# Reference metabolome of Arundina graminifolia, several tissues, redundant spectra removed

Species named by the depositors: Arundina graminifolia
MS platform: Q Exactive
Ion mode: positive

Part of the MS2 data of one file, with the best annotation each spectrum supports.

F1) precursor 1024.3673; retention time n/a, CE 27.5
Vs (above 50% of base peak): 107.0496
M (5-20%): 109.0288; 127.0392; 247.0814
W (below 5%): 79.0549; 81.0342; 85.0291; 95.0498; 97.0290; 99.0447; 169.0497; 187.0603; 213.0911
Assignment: Fragment formulas: 247.0814 C10H15O7+, 109.0288 C6H5O2+, 107.0496 C7H7O+. C47H62NO24+; most likely C47H58O24 as [M+NH4]+. No structure assigned. Class: Organooxygen compounds.
Ranked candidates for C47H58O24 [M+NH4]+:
0.09 CC(=O)OCC1OC(OC(CC(=O)OCc2ccc(OC3OC(CO)C(O)C(O)C3O)cc2)(Cc2ccccc2)C(=O)OCc2ccc(OC3OC(CO)C(O)C(O)C3O)cc2)C(OC(C)=O)C(O)C1O
0.05 CC(=O)OCC1OC(OC(CC(=O)OCc2ccc(OC3OC(CO)C(O)C(O)C3O)cc2)(Cc2ccccc2)C(=O)OCc2ccc(OC3OC(CO)C(O)C(O)C3O)cc2)C(O)C(OC(C)=O)C1O (in silico)
0.86 something else

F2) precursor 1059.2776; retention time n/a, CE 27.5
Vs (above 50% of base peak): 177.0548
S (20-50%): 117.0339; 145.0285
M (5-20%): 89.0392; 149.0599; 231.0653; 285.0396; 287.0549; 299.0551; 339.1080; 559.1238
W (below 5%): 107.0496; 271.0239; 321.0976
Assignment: No annotation.

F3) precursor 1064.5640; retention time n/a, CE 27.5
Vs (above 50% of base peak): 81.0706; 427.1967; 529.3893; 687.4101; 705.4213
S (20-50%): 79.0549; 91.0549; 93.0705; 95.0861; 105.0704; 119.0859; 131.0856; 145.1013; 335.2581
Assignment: Main product ions: 705.4213 C39H61O11+, 687.4101 C39H59O10+, 427.1967 C21H31O9+, 93.0705 C7H9+, 81.0706 C6H9+, 79.0549 C6H7+. C51H86NO22+; most likely C51H82O22 as [M+NH4]+. No structure assigned.

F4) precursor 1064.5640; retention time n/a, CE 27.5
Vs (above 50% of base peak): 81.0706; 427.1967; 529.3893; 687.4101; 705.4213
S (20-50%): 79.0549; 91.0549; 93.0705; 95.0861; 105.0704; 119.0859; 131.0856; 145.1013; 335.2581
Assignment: Assigned ions: 705.4213 C39H61O11+, 687.4101 C39H59O10+, 427.1967 C21H31O9+, 93.0705 C7H9+, 81.0706 C6H9+, 79.0549 C6H7+. C51H86NO22+; most likely C51H82O22 as [M+NH4]+. No structure assigned.

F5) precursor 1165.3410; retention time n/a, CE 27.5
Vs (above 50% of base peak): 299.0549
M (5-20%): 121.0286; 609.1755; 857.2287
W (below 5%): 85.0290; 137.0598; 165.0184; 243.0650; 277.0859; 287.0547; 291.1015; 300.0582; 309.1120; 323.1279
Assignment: Unknown.
